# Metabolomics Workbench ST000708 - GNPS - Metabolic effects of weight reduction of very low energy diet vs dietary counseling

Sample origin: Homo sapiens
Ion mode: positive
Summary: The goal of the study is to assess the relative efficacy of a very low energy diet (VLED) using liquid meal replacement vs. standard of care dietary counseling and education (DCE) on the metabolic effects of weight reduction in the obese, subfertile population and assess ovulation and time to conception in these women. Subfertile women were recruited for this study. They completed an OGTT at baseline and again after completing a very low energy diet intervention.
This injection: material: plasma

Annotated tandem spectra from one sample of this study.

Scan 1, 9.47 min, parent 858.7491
88.1138 49
547.4705 193 C35H63O4+
575.5012 50 C37H67O4+
599.5026 46 C39H67O4+
601.5121 137
602.5207 38
763.5073 42
793.5446 21
841.6876 40
858.7387 999
-> The ion is best explained as C54H100NO6+.

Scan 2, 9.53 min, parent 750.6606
88.1122 54
451.3771 62 C28H51O4+
477.3920 160 C30H53O4+
479.4081 74 C30H55O4+
505.4206 51 C32H57O4+
521.4554 135 C33H61O4+
549.4865 327 C35H65O4+
563.5015 49 C36H67O4+
577.5186 66 C37H69O4+
750.6591 999 precursor
-> The ion is C46H88NO6+. Likely class: Glycerolipids.

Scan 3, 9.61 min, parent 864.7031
519.4346 110
549.4720 18 C34H63NO4+•
551.5065 19 C38H65NO+•
565.4824 88 C35H65O5+
567.4323 19
577.5220 71 C40H67NO+•
591.4960 124 C37H67O5+
593.5088 18 C37H69O5+
847.6753 28 C55H91O6+
864.7137 999 precursor
-> The ion is C55H94NO6+. Likely class: Glycerolipids.

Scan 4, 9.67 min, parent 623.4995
199.0747 297 C13H11O2+
241.0839 690 C15H13O3+
255.1414 157
297.1527 308
353.2105 408 C23H29O3+
353.2482 67 C24H33O2+
511.3740 208 C33H51O4+
567.4258 175
567.4480 293
623.5015 999 precursor
-> The ion is C41H67O4+.

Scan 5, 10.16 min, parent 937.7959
59.0643 37
576.5214 27
825.6892 42 C53H93O6+
851.6969 23
852.7040 405 C54H94NO6+
855.7280 25 C57H95N2O3+
877.6641 28
878.6561 18
901.6787 45
937.7911 999 precursor
-> The ion is C59H105N2O6+. This ion alone may not settle the call.

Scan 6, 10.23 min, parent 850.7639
550.4875 76
551.4893 96
552.4951 108 C34H66NO4+
553.4981 64 C38H65O2+
575.4938 78
576.4976 148 C36H66NO4+
577.5024 107 C36H67NO4+•
578.5133 73 C36H68NO4+
579.5167 59
850.7618 999 precursor
-> The ion is best explained as C56H100NO4+.

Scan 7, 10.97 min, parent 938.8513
563.5379 70 C37H71O3+
589.5501 160 C39H73O3+
591.5680 447 C39H75O3+
639.5685 229 C43H75O3+
641.5815 43 C43H77O3+
651.5355 96
653.5436 49
679.5634 27
921.8230 368 C61H109O5+
938.8491 999 precursor
-> C61H112NO5+; most likely C61H108O5 as [M+NH4]+. No structure assigned. Likely class: Glycerolipids.

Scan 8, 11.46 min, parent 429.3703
149.0975 20
163.1112 34 C11H15O+
165.0903 203 C10H13O2+
191.1054 25 C12H15O2+
205.1195 30
219.1390 21
383.3433 18
401.3424 28 C27H45O2+
411.3602 19 C29H47O+
429.3713 999 precursor
-> The ion is C29H49O2+. Likely class: Prenol lipids.
Ranked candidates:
- 12% Cc1c(C)c2c(c(C)c1O)C=CC(C)(CCCC(C)CCCC(C)CCCC(C)C)O2 as [M+H]+
- 9% Tocopherylquinone, CC1=C(C)C(=O)C(CCC(C)(O)CCCC(C)CCCC(C)CCCC(C)C)=C(C)C1=O as [M+H-H2O]+
- 4% Cc1c(C)c2c(c(C)c1O)CCC(C)(CCCC(C)CCCC(C)CCCC(C)(C)O)O2 as [M+H-H2O]+
- 3% 13-hydroxy-alpha-tocopherol, Cc1c(C)c2c(c(C)c1O)CCC(C)(CCCC(C)CCCC(C)CCCC(C)CO)O2 as [M+H-H2O]+
- 72% not listed

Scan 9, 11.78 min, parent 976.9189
577.5162 137 C37H69O4+
591.5360 22 C38H71O4+
605.5447 32 C39H73O4+
663.6172 7
675.6288 50 C44H83O4+
677.6395 195 C44H85O4+
689.6398 15 C45H85O4+
703.6579 133 C46H87O4+
705.6732 10 C46H89O4+
976.9175 999 precursor
-> C62H122NO6+; most likely C62H118O6 as [M+NH4]+. No structure assigned. Likely class: Glycerolipids.

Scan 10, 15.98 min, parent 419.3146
71.0866 131
85.1015 74 C6H13+
127.1487 85 C9H19+
149.0226 909 C8H5O3+
275.1618 150 C17H23O3+
293.1766 175
298.9503 217
338.9626 74
340.9494 133
419.3132 999 precursor
-> C26H43O4+; most likely C26H42O4 as [M+H]+. No structure assigned. Likely class: Benzene and substituted derivatives.
Ranked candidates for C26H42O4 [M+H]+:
- 28% Diisononyl phthalate, CC(C)CCCCCCOC(=O)c1ccccc1C(=O)OCCCCCCC(C)C
- 6% bis(4,6-dimethylheptyl) benzene-1,2-dicarboxylate, CC(C)CC(C)CCCOC(=O)c1ccccc1C(=O)OCCCC(C)CC(C)C
- 6% Dinonyl phthalate, CCCCCCCCCOC(=O)c1ccccc1C(=O)OCCCCCCCCC
- 5% bis(4,5-dimethylheptyl) benzene-1,2-dicarboxylate, CCC(C)C(C)CCCOC(=O)c1ccccc1C(=O)OCCCC(C)C(C)CC
- 4% Octyl decyl phthalate, CCCCCCCCCCOC(=O)c1ccccc1C(=O)OCCCCCCCC
- 51% not listed
